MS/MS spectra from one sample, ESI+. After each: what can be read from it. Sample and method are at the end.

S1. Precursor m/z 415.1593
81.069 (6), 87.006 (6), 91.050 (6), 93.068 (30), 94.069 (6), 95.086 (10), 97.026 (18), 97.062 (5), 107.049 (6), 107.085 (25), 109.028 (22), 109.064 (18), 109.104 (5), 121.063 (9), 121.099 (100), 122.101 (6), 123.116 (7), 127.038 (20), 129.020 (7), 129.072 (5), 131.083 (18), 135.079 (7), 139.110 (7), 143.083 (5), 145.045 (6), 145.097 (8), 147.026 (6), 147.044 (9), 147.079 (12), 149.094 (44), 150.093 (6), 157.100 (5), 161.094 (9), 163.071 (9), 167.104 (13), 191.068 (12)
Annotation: The ion is C19H27O10+. Confidence 0.99. It comes off at 4.0 min.
Annotated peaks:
- 81.069: C6H9+
- 87.006: C3H3O3+
- 93.068: C7H9+
- 95.086: C7H11+
- 97.026: C5H5O2+
- 97.062: C6H9O+
- 107.049: C7H7O+
- 107.085: C8H11+
- 109.028: C6H5O2+
- 109.064: C7H9O+
- 121.063: C8H9O+
- 121.099: C9H13+
- 123.116: C9H15+
- 127.038: C6H7O3+
- 131.083: C10H11+
- 135.079: C9H11O+
- 139.110: C9H15O+
- 143.083: C11H11+
- 147.026: C5H7O5+
- 147.044: C9H7O2+
- 147.079: C10H11O+
- 149.094: C10H13O+
- 157.100: C12H13+
- 161.094: C11H13O+
- 167.104: C10H15O2+
- 191.068: C11H11O3+

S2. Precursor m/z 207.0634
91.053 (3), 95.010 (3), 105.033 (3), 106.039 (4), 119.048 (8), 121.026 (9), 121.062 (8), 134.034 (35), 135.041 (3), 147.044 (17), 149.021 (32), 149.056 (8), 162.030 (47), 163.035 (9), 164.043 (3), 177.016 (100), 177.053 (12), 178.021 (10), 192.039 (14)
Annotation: The ion is C11H11O4+. Confidence 1.00. It comes off at 3.9 min.
Annotated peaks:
- 119.048: C8H7O+ (loss of C3H4O3)
- 121.026: C7H5O2+ (loss of C4H6O2)
- 121.062: C8H9O+ (loss of C3H2O3)
- 147.044: C9H7O2+ (loss of C2H4O2)
- 149.021: C8H5O3+ (loss of C3H6O)
- 149.056: C9H9O2+ (loss of C2H2O2)
- 177.016: C9H5O4+ (loss of C2H6)
- 177.053: C10H9O3+ (loss of CH2O)

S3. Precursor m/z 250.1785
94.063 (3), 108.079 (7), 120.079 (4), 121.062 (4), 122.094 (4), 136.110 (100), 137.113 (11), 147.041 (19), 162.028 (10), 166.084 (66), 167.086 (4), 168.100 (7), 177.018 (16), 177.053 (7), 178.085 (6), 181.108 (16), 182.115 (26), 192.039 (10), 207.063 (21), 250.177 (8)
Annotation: C15H24NO2+; most likely C15H23NO2 as [M+H]+. No structure assigned. Class: Carboxylic acids and derivatives. Confidence 0.92. It comes off at 3.9 min.
Annotated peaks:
- 108.079: C7H10N+
- 121.062: C8H9O+
- 122.094: C8H12N+
- 136.110: C9H14N+
- 166.084: C9H12NO2+ (loss of C6H12)
- 168.100: C9H14NO2+ (loss of C6H10)
- 178.085: C10H12NO2+ (loss of C5H12)
- 182.115: C10H16NO2+ (loss of C5H8)
- 250.177: C15H24NO2+ (precursor)

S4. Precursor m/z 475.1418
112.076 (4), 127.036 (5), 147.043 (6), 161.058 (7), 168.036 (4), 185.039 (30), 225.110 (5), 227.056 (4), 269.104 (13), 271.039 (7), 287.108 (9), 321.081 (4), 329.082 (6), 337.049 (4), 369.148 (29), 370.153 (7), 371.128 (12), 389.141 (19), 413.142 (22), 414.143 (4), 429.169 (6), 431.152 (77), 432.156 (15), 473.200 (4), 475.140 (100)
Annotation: C18H28NaO13+; most likely C18H28O13 as [M+Na]+. No structure assigned. Confidence 0.97. It comes off at 3.3 min.
Annotated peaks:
- 147.043: C9H7O2+
- 161.058: C10H9O2+
- 185.039: C6H10NaO5+
- 225.110: C12H17O4+
- 321.081: C12H17O10+
- 337.049: C15H13O9+
- 369.148: C16H26NaO8+
- 431.152: C17H28NaO11+ (loss of CO2)
- 475.140: C18H28NaO13+ (precursor)

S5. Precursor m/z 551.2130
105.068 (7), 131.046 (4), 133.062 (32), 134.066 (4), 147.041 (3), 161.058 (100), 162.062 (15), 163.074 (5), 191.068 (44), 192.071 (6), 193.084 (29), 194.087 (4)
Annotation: The ion is C27H35O12+. Confidence 1.00. It comes off at 3.6 min.
Annotated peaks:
- 105.068: C8H9+
- 131.046: C9H7O+
- 133.062: C9H9O+
- 161.058: C10H9O2+
- 163.074: C10H11O2+
- 191.068: C11H11O3+
- 193.084: C11H13O3+

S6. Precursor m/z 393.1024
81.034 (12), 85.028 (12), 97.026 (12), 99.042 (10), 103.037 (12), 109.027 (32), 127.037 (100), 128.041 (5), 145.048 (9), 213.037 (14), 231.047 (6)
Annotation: The ion is C15H21O12+. Confidence 0.98. It comes off at 3.3 min.
Annotated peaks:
- 81.034: C5H5O+
- 85.028: C4H5O2+
- 97.026: C5H5O2+
- 99.042: C5H7O2+
- 103.037: C4H7O3+
- 109.027: C6H5O2+
- 127.037: C6H7O3+
- 145.048: C6H9O4+
- 213.037: C9H9O6+
- 231.047: C9H11O7+

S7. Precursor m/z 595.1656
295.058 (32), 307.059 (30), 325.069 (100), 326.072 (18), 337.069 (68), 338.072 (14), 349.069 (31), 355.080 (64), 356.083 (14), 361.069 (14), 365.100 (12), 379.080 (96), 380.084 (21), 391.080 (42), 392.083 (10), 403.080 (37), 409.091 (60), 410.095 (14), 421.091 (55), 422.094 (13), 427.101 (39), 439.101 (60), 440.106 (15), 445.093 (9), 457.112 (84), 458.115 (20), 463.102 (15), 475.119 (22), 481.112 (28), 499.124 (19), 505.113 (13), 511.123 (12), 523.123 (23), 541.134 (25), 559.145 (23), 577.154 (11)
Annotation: The ion is C27H31O15+. Confidence 1.00. It comes off at 3.3 min.
Annotated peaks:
- 295.058: C17H11O5+
- 349.069: C13H17O11+
- 361.069: C14H17O11+
- 379.080: C14H19O12+
- 391.080: C15H19O12+
- 403.080: C16H19O12+
- 409.091: C15H21O13+
- 421.091: C16H21O13+
- 439.101: C16H23O14+
- 445.093: C18H21O13+
- 475.119: C23H23O11+
- 511.123: C26H23O11+ (loss of CH8O4)
- 523.123: C27H23O11+ (loss of H8O4)
- 577.154: C27H29O14+ (loss of H2O)

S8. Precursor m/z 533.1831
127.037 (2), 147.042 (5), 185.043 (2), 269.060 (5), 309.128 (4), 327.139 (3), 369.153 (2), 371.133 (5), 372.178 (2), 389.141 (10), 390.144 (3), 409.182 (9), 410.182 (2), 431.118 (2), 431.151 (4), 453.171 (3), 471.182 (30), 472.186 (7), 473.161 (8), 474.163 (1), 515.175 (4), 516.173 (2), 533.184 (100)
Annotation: C21H34NaO14+; most likely C21H34O14 as [M+Na]+. No structure assigned. Confidence 0.99. It comes off at 3.5 min.
Annotated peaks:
- 127.037: C6H7O3+
- 147.042: C9H7O2+
- 185.043: C8H9O5+
- 369.153: C18H25O8+
- 371.133: C17H23O9+
- 409.182: C19H30NaO8+
- 431.118: C18H23O12+
- 453.171: C20H30NaO10+ (loss of CH4O4)
- 471.182: C20H32NaO11+ (loss of CH2O3)
- 533.184: C21H34NaO14+ (precursor)

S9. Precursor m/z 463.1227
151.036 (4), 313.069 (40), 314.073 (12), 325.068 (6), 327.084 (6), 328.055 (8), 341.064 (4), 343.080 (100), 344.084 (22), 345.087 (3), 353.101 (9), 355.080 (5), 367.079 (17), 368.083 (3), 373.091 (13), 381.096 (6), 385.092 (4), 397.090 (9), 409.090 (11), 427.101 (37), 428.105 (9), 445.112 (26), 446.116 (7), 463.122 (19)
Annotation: The ion is C22H23O11+. Class: Flavonoids. Confidence 1.00. It comes off at 3.8 min.
Annotated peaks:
- 325.068: C18H13O6+
- 327.084: C18H15O6+
- 341.064: C18H13O7+
- 343.080: C18H15O7+
- 355.080: C19H15O7+
- 367.079: C20H15O7+ (loss of C2H8O4)
- 373.091: C19H17O8+ (loss of C3H6O3)
- 381.096: C21H17O7+ (loss of CH6O4)
- 397.090: C21H17O8+ (loss of CH6O3)
- 409.090: C22H17O8+ (loss of 3 H2O)
- 427.101: C22H19O9+ (loss of 2 H2O)
- 445.112: C22H21O10+ (loss of H2O)
- 463.122: C22H23O11+ (precursor)

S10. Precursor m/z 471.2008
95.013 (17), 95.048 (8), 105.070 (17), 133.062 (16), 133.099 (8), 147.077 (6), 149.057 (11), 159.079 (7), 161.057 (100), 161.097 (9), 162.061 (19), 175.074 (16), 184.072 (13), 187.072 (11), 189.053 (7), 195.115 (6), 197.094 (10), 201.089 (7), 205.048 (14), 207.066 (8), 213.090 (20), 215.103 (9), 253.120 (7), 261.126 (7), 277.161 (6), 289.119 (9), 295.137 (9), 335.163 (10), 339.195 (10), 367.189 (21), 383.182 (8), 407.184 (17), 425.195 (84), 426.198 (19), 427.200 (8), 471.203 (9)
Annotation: Limonin, CC1(C)OC2CC(=O)OCC23C1CC(=O)C1(C)C3CCC2(C)C(c3ccoc3)OC(=O)C3OC321 or a close isomer (C26H30O8, [M+H]+). Confidence 0.95. It comes off at 3.7 min.
Possible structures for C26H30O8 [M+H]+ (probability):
- Limonin, CC1(C)OC2CC(=O)OCC23C1CC(=O)C1(C)C3CCC2(C)C(c3ccoc3)OC(=O)C3OC321, p=0.48
- other, p=0.52
Annotated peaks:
- 95.013: C5H3O2+
- 95.048: C6H7O+
- 105.070: C8H9+
- 133.062: C9H9O+
- 133.099: C10H13+
- 147.077: C10H11O+
- 149.057: C9H9O2+
- 159.079: C11H11O+
- 161.057: C10H9O2+
- 175.074: C11H11O2+
- 187.072: C12H11O2+
- 189.053: C11H9O3+
- 195.115: C15H15+
- 197.094: C14H13O+
- 201.089: C13H13O2+
- 205.048: C11H9O4+
- 213.090: C14H13O2+
- 215.103: C14H15O2+
- 253.120: C17H17O2+
- 261.126: C19H17O+
- 289.119: C20H17O2+
- 295.137: C12H23O8+
- 339.195: C22H27O3+
- 367.189: C23H27O4+
- 383.182: C23H27O5+ (loss of C3H4O3)
- 407.184: C25H27O5+ (loss of CH2O2 + H2O)
- 425.195: C25H29O6+ (loss of CH2O2)

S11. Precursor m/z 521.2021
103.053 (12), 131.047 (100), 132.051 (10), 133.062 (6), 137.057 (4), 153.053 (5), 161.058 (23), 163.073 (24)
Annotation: The ion is C26H33O11+. Confidence 1.00. It comes off at 3.3 min.
Annotated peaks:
- 103.053: C8H7+
- 131.047: C9H7O+
- 133.062: C9H9O+
- 137.057: C8H9O2+
- 153.053: C8H9O3+
- 161.058: C10H9O2+
- 163.073: C10H11O2+

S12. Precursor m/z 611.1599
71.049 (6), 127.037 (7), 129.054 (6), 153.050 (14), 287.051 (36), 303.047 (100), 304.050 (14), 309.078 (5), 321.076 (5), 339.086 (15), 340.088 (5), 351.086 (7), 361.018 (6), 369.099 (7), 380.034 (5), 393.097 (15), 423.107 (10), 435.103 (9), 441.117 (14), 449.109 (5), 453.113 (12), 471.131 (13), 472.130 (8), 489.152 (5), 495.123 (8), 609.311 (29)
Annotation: The ion is C27H31O16+. Class: Flavonoids. Confidence 0.97. It comes off at 3.8 min.
Annotated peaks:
- 71.049: C4H7O+
- 127.037: C6H7O3+
- 129.054: C6H9O3+
- 287.051: C15H11O6+
- 303.047: C15H11O7+
- 309.078: C11H17O10+
- 321.076: C12H17O10+
- 339.086: C12H19O11+
- 369.099: C13H21O12+
- 393.097: C15H21O12+
- 423.107: C16H23O13+
- 453.113: C24H21O9+

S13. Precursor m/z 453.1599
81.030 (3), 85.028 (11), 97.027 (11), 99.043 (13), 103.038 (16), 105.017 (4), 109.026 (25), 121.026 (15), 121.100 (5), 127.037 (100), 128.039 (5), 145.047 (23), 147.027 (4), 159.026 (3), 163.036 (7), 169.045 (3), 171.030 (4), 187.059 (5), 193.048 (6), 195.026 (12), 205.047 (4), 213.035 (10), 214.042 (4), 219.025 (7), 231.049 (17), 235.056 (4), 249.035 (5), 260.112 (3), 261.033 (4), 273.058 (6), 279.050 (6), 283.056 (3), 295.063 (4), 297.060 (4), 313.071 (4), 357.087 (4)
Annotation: C18H29O13+; most likely C18H28O13 as [M+H]+. No structure assigned. Class: Saccharolipids. Confidence 0.92. It comes off at 3.3 min.
Annotated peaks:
- 85.028: C4H5O2+
- 97.027: C5H5O2+
- 99.043: C5H7O2+
- 103.038: C4H7O3+
- 105.017: C3H5O4+
- 109.026: C6H5O2+
- 121.026: C7H5O2+
- 121.100: C9H13+
- 127.037: C6H7O3+
- 145.047: C6H9O4+
- 147.027: C5H7O5+
- 163.036: C9H7O3+
- 187.059: C8H11O5+
- 193.048: C10H9O4+
- 195.026: C9H7O5+
- 205.047: C11H9O4+
- 213.035: C9H9O6+
- 219.025: C11H7O5+
- 231.049: C9H11O7+
- 235.056: C12H11O5+
- 249.035: C12H9O6+
- 273.058: C11H13O8+
- 279.050: C6H15O12+
- 313.071: C10H17O11+

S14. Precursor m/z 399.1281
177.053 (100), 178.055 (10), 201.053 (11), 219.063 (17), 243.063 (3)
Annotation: C18H23O10+; most likely C18H22O10 as [M+H]+. No structure assigned. Class: Organooxygen compounds. Confidence 0.98. It comes off at 3.8 min.
Possible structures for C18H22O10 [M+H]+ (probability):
- Picraquassioside A, COc1c(CCC(=O)O)c(OC2OC(CO)C(O)C(O)C2O)cc2occc12, p=0.07
- COc1cc2occc2c(OC2OC(CO)C(O)C(O)C2O)c1CCC(=O)O, p=0.04
- other, p=0.89
Annotated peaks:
- 177.053: C10H9O3+
- 201.053: C12H9O3+
- 219.063: C12H11O4+

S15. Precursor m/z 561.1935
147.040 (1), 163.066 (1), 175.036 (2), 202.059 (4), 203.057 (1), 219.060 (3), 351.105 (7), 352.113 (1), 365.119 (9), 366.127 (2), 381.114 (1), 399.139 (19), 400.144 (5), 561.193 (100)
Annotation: C26H34NaO12+; most likely C26H34O12 as [M+Na]+. No structure assigned. Class: Lignan glycosides. Confidence 0.99. It comes off at 3.3 min.
Possible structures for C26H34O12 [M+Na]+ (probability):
- Citrusin A, COc1cc(C=CCO)ccc1OC(CO)C(O)c1ccc(OC2OC(CO)C(O)C(O)C2O)c(OC)c1, p=0.45
- COc1cc(C(O)C(COC2OC(CO)C(O)C(O)C2O)Oc2ccc(C=CCO)cc2OC)ccc1O, p=0.04
- COc1ccc(C=CCO)cc1OC(CO)C(O)c1ccc(OC2OC(CO)C(O)C(O)C2O)c(OC)c1, p=0.03
- other, p=0.48
Annotated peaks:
- 147.040: C7H8NaO2+
- 561.193: C26H34NaO12+ (precursor)

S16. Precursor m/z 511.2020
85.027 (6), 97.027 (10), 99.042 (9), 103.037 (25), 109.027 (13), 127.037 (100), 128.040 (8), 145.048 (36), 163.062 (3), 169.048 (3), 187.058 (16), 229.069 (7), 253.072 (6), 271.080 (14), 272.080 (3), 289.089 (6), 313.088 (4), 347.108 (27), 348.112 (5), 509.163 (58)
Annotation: C21H35O14+; most likely C21H34O14 as [M+H]+. No structure assigned. Class: Saccharolipids. Confidence 0.95. It comes off at 3.5 min.
Annotated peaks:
- 85.027: C4H5O2+
- 97.027: C5H5O2+
- 99.042: C5H7O2+
- 103.037: C4H7O3+
- 109.027: C6H5O2+
- 127.037: C6H7O3+
- 145.048: C6H9O4+
- 187.058: C8H11O5+
- 229.069: C10H13O6+
- 271.080: C12H15O7+
- 289.089: C12H17O8+
- 347.108: C18H19O7+

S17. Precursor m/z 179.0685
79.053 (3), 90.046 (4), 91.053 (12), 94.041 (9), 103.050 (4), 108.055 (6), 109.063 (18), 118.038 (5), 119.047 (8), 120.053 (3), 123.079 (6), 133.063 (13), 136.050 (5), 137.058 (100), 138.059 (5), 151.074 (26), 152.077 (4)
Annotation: The ion is C10H11O3+. Confidence 1.00. It comes off at 3.4 min.
Annotated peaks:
- 91.053: C7H7+ (loss of C3H4O3)
- 109.063: C7H9O+ (loss of C3H2O2)
- 119.047: C8H7O+ (loss of C2H4O2)
- 123.079: C8H11O+ (loss of C2O2)
- 133.063: C9H9O+ (loss of CH2O2)
- 137.058: C8H9O2+ (loss of C2H2O)
- 151.074: C9H11O2+ (loss of CO)

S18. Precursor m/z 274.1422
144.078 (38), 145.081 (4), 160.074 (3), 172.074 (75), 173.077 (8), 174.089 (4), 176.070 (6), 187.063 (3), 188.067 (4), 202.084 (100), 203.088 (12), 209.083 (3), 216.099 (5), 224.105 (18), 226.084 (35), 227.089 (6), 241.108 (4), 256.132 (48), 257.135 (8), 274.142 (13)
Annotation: C16H20NO3+; most likely C16H19NO3 as [M+H]+. No structure assigned. Class: Quinolines and derivatives. Confidence 0.93. It comes off at 3.3 min.
Possible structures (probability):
- COc1c(CC2OC2(C)C)c(=O)n(C)c2ccccc12 as [M+H]+, p=0.14
- Edulinine, COc1c(CC(O)C(C)(C)O)c(=O)n(C)c2ccccc12 as [M+H-H2O]+, p=0.11
- Orijanone, COc1c(CC(=O)C(C)C)c(=O)n(C)c2ccccc12 as [M+H]+, p=0.11
- COc1c2c(nc3c(C)cccc13)OC(C(C)(C)O)C2 as [M+H]+ (in silico), p=0.06
- other, p=0.58
Annotated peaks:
- 144.078: C10H10N+
- 172.074: C11H10NO+
- 174.089: C11H12NO+
- 176.070: C10H10NO2+ (loss of C6H10O)
- 188.067: C11H10NO2+ (loss of C5H10O)
- 202.084: C12H12NO2+ (loss of C4H8O)
- 216.099: C13H14NO2+ (loss of C3H6O)
- 224.105: C15H14NO+ (loss of CH6O2)
- 226.084: C14H12NO2+ (loss of C2H8O)
- 256.132: C16H18NO2+ (loss of H2O)
- 274.142: C16H20NO3+ (precursor)

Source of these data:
Source given for the study: food metagenome
Instrument: maXis
Study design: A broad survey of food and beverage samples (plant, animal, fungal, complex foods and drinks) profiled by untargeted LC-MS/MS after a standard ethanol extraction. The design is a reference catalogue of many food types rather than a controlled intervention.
Food category: food_source_plant
Material: Lime_peel
Extract: ethanol-water (19:1)
Method: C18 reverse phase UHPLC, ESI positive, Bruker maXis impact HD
Setting: solid material, frozen
Dataset: GFOP - Food - Beverage - Data set 1
Repository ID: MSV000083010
